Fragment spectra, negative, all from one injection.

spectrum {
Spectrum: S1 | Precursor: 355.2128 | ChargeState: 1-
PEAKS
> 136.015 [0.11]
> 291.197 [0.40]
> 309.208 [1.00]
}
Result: Ion formula C19H31O6-; adduct and structure open. Confidence 0.99. Retention time: 1.3 min. Energy setting: 21.5.
Assigned peaks: m/z 291.197 C18H27O3- loss of CH2O2 + H2O | m/z 309.208 C18H29O4- loss of CH2O2

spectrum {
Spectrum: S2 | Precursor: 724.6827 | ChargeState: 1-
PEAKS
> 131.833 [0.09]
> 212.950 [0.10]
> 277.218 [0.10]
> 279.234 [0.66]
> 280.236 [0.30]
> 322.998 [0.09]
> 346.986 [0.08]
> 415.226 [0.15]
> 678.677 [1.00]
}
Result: Ion formula C45H90NO5-; adduct and structure open. Likely class: Sphingolipids. Confidence 0.99. Retention time: 25.6 min. Energy setting: 21.5.
Assigned peaks: m/z 279.234 C18H31O2- | m/z 678.677 C44H88NO3- loss of CH2O2

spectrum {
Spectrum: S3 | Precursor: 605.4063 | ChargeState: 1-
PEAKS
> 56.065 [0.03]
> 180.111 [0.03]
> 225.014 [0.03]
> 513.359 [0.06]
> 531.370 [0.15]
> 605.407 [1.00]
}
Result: Ion formula C35H57O8-; adduct and structure open. Likely class: Cinnamic acids and derivatives. Confidence 0.93. Retention time: 7.1 min. Energy setting: 21.5.
Assigned peaks: m/z 513.359 C32H49O5- loss of C3H8O3 | m/z 531.370 C32H51O6- loss of C3H6O2 | m/z 605.407 C35H57O8- precursor

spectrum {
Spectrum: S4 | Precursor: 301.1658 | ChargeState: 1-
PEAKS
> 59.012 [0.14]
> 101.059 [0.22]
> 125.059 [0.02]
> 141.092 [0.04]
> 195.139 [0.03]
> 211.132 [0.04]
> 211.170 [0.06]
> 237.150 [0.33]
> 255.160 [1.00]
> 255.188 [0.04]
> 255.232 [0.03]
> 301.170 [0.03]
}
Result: Ion formula C15H25O6-; adduct and structure open. Confidence 0.99. Retention time: 1.2 min. Energy setting: 21.5.
Assigned peaks: m/z 211.170 C13H23O2- loss of C2H2O4 | m/z 237.150 C14H21O3- loss of CH2O2 + H2O | m/z 255.160 C14H23O4- loss of CH2O2

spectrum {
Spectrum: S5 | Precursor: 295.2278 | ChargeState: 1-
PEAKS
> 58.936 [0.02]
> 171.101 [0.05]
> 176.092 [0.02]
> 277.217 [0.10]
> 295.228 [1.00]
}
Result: Ion formula C18H31O3-; adduct and structure open. Likely class: Fatty Acyls. Confidence 1.00. Retention time: 1.6 min. Energy setting: 21.5.
Assigned peaks: m/z 277.217 C18H29O2- loss of H2O | m/z 295.228 C18H31O3- precursor

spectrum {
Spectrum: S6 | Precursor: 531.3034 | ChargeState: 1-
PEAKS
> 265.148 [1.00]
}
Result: Ion formula C24H51O8S2-; adduct and structure open. Likely class: Organic sulfuric acids and derivatives. This ion alone may not settle the call. Confidence 0.96. Retention time: 1.2 min. Energy setting: 21.5.
Assigned peaks: m/z 265.148 C12H25O4S-

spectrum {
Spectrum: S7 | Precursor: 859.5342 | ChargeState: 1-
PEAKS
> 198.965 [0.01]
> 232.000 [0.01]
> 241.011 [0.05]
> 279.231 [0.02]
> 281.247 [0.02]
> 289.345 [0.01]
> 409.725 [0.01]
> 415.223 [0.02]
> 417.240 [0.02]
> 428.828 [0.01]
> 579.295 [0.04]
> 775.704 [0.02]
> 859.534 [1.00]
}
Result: Likely formula C45H81O13P ([M-H]-, ion C45H80O13P-). Likely class: Glycerophospholipids. Confidence 0.95. Retention time: 11.9 min. Energy setting: 21.5.
Assigned peaks: m/z 198.965 C3H4O8P- | m/z 241.011 C6H10O8P- | m/z 417.240 C21H38O6P- | m/z 579.295 C27H48O11P- | m/z 859.534 C45H80O13P- precursor

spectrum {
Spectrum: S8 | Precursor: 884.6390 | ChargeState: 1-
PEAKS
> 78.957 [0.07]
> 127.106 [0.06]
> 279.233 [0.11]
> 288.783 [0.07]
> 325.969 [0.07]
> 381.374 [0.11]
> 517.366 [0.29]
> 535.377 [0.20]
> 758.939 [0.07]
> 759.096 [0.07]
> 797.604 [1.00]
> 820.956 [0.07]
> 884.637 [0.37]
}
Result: Ion formula C49H91NO10P-; adduct and structure open. Likely class: Glycerophospholipids. Confidence 0.97. Retention time: 21.9 min. Energy setting: 21.5.
Assigned peaks: m/z 279.233 C18H31O2- | m/z 381.374 C25H49O2- | m/z 517.366 C28H54O6P- | m/z 535.377 C28H56O7P- | m/z 797.604 C46H86O8P- loss of C3H5NO2 | m/z 884.637 C49H91NO10P- precursor

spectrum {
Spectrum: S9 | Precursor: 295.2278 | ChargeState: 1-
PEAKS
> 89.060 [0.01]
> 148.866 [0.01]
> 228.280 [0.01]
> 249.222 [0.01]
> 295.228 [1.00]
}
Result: Ion formula C18H31O3-; adduct and structure open. Likely class: Fatty Acyls. Confidence 0.92. Retention time: 3.1 min. Energy setting: 21.5.
Assigned peaks: m/z 249.222 C17H29O- loss of CH2O2 | m/z 295.228 C18H31O3- precursor

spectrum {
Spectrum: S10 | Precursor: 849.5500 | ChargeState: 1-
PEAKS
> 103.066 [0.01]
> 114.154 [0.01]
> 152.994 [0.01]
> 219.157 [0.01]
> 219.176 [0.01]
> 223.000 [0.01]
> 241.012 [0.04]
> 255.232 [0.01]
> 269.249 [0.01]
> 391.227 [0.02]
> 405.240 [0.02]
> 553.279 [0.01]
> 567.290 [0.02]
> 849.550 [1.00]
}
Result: Likely formula C44H83O13P ([M-H]-, ion C44H82O13P-). Likely class: Glycerophospholipids. Confidence 0.95. Retention time: 13.9 min. Energy setting: 21.5.
Assigned peaks: m/z 219.176 C15H23O- | m/z 223.000 C6H8O7P- | m/z 241.012 C6H10O8P- | m/z 255.232 C16H31O2- | m/z 269.249 C17H33O2- | m/z 391.227 C26H31O3- | m/z 553.279 C25H46O11P- | m/z 849.550 C44H82O13P- precursor

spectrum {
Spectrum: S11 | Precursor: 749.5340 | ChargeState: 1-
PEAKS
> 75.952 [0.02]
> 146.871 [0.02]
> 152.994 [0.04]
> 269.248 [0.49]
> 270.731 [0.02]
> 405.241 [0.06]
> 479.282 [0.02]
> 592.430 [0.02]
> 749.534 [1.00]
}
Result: Likely formula C40H79O10P ([M-H]-, ion C40H78O10P-). Likely class: Glycerophospholipids. Confidence 0.98. Retention time: 15.0 min. Energy setting: 21.5.
Assigned peaks: m/z 269.248 C17H33O2- | m/z 405.241 C20H38O6P- | m/z 749.534 C40H78O10P- precursor

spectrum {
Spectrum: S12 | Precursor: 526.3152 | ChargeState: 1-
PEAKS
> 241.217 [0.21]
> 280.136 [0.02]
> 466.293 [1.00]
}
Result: Ion formula C24H49NO9P-; adduct and structure open. Likely class: Glycerophospholipids. Confidence 0.93. Retention time: 2.1 min. Energy setting: 21.5.
Assigned peaks: m/z 241.217 C15H29O2- | m/z 466.293 C22H45NO7P- loss of C2H4O2

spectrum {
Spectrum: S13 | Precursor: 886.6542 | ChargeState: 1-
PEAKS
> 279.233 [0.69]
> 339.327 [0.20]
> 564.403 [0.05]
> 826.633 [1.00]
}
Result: Likely formula C48H92NO8P ([M+HCOO]-, ion C49H93NO10P-). Likely class: Glycerophospholipids. Confidence 0.99. Retention time: 19.8 min. Energy setting: 21.5.
Assigned peaks: m/z 279.233 C18H31O2- | m/z 339.327 C22H43O2- | m/z 564.403 C29H59NO7P- | m/z 826.633 C47H89NO8P- loss of C2H4O2

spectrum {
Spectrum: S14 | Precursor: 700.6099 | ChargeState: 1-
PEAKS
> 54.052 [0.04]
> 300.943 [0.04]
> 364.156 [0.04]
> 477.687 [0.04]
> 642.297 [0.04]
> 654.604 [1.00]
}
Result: Ion formula C41H82NO7-; adduct and structure open. Likely class: Sphingolipids. Confidence 0.97. Retention time: 19.4 min. Energy setting: 21.5.
Assigned peaks: m/z 654.604 C40H80NO5- loss of CH2O2

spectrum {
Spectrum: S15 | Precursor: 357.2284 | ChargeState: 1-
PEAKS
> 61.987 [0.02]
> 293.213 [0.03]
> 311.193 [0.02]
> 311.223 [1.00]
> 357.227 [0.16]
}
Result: Ion formula C19H33O6-; adduct and structure open. Confidence 0.99. Retention time: 1.2 min. Energy setting: 21.5.
Assigned peaks: m/z 311.223 C18H31O4- loss of CH2O2 | m/z 357.227 C19H33O6- precursor

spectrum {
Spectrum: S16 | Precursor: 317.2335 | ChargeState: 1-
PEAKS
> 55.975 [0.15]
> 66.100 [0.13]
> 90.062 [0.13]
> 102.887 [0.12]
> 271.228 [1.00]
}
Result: Ion formula C17H33O5-; adduct and structure open. Likely class: Fatty Acyls. Confidence 1.00. Retention time: 3.9 min. Energy setting: 21.5.
Assigned peaks: m/z 271.228 C16H31O3- loss of CH2O2

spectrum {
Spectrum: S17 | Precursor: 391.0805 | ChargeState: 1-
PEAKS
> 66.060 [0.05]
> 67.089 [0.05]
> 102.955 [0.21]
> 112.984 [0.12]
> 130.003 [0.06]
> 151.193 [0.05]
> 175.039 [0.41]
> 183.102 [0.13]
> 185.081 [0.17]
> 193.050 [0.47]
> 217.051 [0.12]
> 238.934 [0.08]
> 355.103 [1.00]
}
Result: Ion formula C16H20ClO9-; adduct and structure open. Likely class: Cinnamic acids and derivatives. Confidence 0.98. Retention time: 1.0 min. Energy setting: 21.5.
Assigned peaks: m/z 175.039 C10H7O3- | m/z 183.102 C10H15O3- | m/z 193.050 C10H9O4- | m/z 355.103 C16H19O9- loss of HCl

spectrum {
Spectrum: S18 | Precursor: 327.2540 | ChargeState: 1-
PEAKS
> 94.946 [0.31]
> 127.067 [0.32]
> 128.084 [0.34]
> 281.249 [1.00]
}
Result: Ion formula C19H35O4-; adduct and structure open. Confidence 0.93. Retention time: 6.5 min. Energy setting: 21.5.
Assigned peaks: m/z 281.249 C18H33O2- loss of CH2O2

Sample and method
Sample origin: Solanum lycopersicum
Instrument: Thermo Q Exactive Plus Orbitrap
Extract: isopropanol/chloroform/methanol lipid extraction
Material: roots
Treatment: hypoxia (48 h waterlogging)
Method: C30 reversed phase, negative mode
Strain: Moneymaker
Run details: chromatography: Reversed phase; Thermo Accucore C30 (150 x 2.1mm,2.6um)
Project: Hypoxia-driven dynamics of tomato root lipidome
